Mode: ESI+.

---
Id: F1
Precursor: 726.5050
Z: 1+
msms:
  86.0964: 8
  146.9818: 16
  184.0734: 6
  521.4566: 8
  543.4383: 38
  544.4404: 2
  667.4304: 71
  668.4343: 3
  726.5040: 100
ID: The ion is C38H74NNaO8P+. RT = 390 s CE 23.
Annotated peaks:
- 726.5040: C38H74NNaO8P+ precursor
- 667.4304: C35H65NaO8P+ (C3H9N lost)
- 543.4383: C33H60NaO4+
- 521.4566: C33H61O4+
- 146.9818: C2H5NaO4P+
- 86.0964: C5H12N+

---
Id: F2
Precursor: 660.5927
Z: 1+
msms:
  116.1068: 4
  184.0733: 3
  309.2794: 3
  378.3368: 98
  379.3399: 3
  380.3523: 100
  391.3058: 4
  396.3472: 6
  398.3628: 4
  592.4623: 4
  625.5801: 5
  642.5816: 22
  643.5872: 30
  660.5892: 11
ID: Ion C42H78NO4+, likely [M+H]+ of C42H77NO4; structure open. RT = 394 s CE 23.
Annotated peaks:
- 660.5892: C42H78NO4+ precursor
- 642.5816: C42H76NO3+ (H2O lost)
- 396.3472: C24H46NO3+
- 380.3523: C24H46NO2+
- 378.3368: C24H44NO2+
Ranked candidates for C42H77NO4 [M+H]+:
- CCCCCC=CCC=CCCCCCCCC(=O)OCC(CCN(C)C)OC(=O)CCCCCCCC=CCCCCCCCC (in silico): 0.17
- other: 0.83

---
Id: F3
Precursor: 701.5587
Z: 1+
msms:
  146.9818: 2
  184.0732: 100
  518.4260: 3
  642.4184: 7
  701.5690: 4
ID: Lipid SM 34:2;O2 (C39H77N2O6P, [M+H]+); chains and positions are not fixed. RT = 385 s CE 23.
Annotated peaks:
- 184.0732: C5H15NO4P+

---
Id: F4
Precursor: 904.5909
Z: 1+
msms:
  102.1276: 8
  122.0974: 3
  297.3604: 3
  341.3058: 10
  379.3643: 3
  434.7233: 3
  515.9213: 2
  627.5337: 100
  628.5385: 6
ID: Level 3: PI 38:4 | C47H83O13P | [M+NH4]+. Sum composition; the individual chains are not resolved. RT = 409 s CE 23.
Annotated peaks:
- 627.5337: C41H71O4+
- 341.3058: C21H41O3+
- 102.1276: C6H16N+

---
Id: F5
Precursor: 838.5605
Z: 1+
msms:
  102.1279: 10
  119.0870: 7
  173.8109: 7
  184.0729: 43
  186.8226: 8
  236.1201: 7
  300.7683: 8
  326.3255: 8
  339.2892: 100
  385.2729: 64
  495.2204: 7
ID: Ion C46H81NO10P+, likely [M+H]+ of C46H80NO10P; structure open. RT = 375 s CE 23.
Annotated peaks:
- 385.2729: C25H37O3+
- 339.2892: C21H39O3+
- 184.0729: C5H15NO4P+
- 102.1279: C6H16N+

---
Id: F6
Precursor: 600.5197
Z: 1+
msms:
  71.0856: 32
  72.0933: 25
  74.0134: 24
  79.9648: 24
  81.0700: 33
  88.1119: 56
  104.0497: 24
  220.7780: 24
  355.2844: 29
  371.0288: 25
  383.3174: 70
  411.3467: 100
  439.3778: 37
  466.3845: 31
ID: The ion is C35H70NO6+. RT = 379 s CE 23.
Annotated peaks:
- 439.3778: C27H51O4+
- 411.3467: C25H47O4+
- 355.2844: C21H39O4+
- 81.0700: C6H9+
- 71.0856: C5H11+

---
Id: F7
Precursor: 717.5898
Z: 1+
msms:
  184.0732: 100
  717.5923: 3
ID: Ion C40H82N2O6P+, likely [M+H]+ of C40H81N2O6P; structure open. RT = 419 s CE 23.
Annotated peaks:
- 717.5923: C40H82N2O6P+ precursor
- 184.0732: C5H15NO4P+

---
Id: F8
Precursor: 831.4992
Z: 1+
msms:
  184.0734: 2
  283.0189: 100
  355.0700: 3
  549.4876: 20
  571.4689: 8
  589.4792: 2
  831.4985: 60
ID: Ion C41H77NaO13P+, likely [M+Na]+ of C41H77O13P; structure open. RT = 376 s CE 23.
Annotated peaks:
- 831.4985: C41H77NaO13P+ precursor
- 571.4689: C35H64NaO4+
- 549.4876: C35H65O4+
- 283.0189: C6H13NaO9P+

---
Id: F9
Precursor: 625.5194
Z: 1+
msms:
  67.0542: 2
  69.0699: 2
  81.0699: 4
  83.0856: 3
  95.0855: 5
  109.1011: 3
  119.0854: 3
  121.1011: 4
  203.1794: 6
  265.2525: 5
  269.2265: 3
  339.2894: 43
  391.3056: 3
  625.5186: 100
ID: Ion C41H69O4+, likely [M+H-H2O]+ of C41H70O5; structure open. RT = 388 s CE 23.
Annotated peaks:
- 625.5186: C41H69O4+ precursor
- 339.2894: C21H39O3+
- 269.2265: C20H29+
- 265.2525: C18H33O+
- 203.1794: C15H23+
- 121.1011: C9H13+
- 119.0854: C9H11+
- 109.1011: C8H13+
- 95.0855: C7H11+
- 83.0856: C6H11+
- 81.0699: C6H9+
- 69.0699: C5H9+
- 67.0542: C5H7+

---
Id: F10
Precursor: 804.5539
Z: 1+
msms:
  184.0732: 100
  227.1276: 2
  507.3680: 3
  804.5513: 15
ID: PC 38:7, C46H78NO8P, [M+H]+; phosphatidylcholine by its class-specific fragments. RT = 403 s CE 23.
Annotated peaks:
- 804.5513: C46H79NO8P+ precursor
- 184.0732: C5H15NO4P+

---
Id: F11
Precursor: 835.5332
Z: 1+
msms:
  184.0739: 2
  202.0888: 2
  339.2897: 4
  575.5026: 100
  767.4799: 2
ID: Ion C43H80O13P+, likely [M+H]+ of C43H79O13P; structure open. RT = 380 s CE 23.
Annotated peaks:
- 575.5026: C37H67O4+

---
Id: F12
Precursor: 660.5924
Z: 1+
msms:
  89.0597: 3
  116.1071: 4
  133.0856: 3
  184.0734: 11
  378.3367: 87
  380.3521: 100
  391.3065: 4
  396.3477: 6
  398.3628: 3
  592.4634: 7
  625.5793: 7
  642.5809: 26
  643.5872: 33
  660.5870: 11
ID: Ion C42H78NO4+, likely [M+H]+ of C42H77NO4; structure open. RT = 372 s CE 23.
Annotated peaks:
- 660.5870: C42H78NO4+ precursor
- 642.5809: C42H76NO3+ (H2O lost)
- 396.3477: C24H46NO3+
- 380.3521: C24H46NO2+
- 378.3367: C24H44NO2+
- 184.0734: C9H12O4+•
Ranked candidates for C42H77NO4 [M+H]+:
- CCCCCC=CCC=CCCCCCCCC(=O)OCC(CCN(C)C)OC(=O)CCCCCCCC=CCCCCCCCC (in silico): 0.17
- other: 0.83

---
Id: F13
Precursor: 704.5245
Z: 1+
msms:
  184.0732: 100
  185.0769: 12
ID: Ion C38H75NO8P+, likely [M+H]+ of C38H74NO8P; structure open. RT = 409 s CE 23.
Annotated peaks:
- 184.0732: C5H15NO4P+

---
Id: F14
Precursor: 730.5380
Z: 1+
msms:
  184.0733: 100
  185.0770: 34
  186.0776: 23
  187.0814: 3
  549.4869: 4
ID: PC 32:2, C40H76NO8P, [M+H]+; phosphatidylcholine by its class-specific fragments. Sum composition; the individual chains are not resolved. RT = 400 s CE 23.
Annotated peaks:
- 184.0733: C5H15NO4P+

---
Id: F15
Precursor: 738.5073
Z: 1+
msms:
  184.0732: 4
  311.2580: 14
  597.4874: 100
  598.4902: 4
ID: Lipid: PE 36:5 (C41H72NO8P, [M+H]+). RT = 407 s CE 23.
Annotated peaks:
- 597.4874: C39H65O4+
- 311.2580: C19H35O3+

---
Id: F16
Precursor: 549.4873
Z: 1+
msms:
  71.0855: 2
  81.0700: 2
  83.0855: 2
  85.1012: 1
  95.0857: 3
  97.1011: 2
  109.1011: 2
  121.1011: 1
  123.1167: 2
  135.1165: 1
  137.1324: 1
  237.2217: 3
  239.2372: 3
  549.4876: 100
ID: The ion is C35H65O4+. RT = 377 s CE 23.
Annotated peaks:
- 549.4876: C35H65O4+ precursor
- 239.2372: C16H31O+
- 237.2217: C16H29O+
- 137.1324: C10H17+
- 135.1165: C10H15+
- 123.1167: C9H15+
- 121.1011: C9H13+
- 109.1011: C8H13+
- 97.1011: C7H13+
- 95.0857: C7H11+
- 85.1012: C6H13+
- 83.0855: C6H11+
- 81.0700: C6H9+
- 71.0855: C5H11+

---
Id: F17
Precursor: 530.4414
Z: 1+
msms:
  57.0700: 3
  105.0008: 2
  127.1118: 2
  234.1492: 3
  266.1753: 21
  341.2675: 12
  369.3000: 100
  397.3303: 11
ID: The ion is C30H60NO6+. RT = 389 s CE 23.
Annotated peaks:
- 397.3303: C24H45O4+
- 369.3000: C22H41O4+
- 341.2675: C20H37O4+
- 266.1753: C15H24NO3+

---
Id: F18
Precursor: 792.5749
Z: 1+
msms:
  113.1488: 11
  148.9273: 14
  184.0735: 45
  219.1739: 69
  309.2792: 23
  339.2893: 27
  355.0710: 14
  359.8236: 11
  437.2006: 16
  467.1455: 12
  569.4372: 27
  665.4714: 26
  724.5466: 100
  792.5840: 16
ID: The ion is C42H83NO10P+. RT = 389 s CE 23.
Annotated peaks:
- 724.5466: C38H79NO9P+ (C4H4O lost)
- 339.2893: C21H39O3+
- 309.2792: C20H37O2+
- 219.1739: C15H23O+
- 184.0735: C5H15NO4P+

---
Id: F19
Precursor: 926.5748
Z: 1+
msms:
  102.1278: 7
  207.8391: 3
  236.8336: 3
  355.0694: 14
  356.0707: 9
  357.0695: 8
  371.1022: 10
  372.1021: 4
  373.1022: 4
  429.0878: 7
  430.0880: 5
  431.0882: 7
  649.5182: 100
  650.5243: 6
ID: Lipid: PI 40:7 (C49H81O13P, [M+NH4]+). RT = 387 s CE 23.
Annotated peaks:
- 431.0882: C21H20O8P+
- 429.0878: C25H18O5P+
- 372.1021: C26H14NO2+
- 355.0694: C18H13NO7+•
- 102.1278: C6H16N+

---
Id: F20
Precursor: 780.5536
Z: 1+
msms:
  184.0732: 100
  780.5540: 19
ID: Ion C44H79NO8P+, likely [M+H]+ of C44H78NO8P; structure open. Class: Glycerophospholipids. RT = 404 s CE 23.
Annotated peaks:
- 780.5540: C44H79NO8P+ precursor
- 184.0732: C5H15NO4P+

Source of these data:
Organism: Homo sapiens
Mass spectrometer: Thermo Orbitrap Exploris 240
Material: cultured fibroblast cells
Time: 72 hours post infection
Strain: HFF-hTERT fibroblasts
Treatment: HCMV infection (TB40/E-GFP)
Run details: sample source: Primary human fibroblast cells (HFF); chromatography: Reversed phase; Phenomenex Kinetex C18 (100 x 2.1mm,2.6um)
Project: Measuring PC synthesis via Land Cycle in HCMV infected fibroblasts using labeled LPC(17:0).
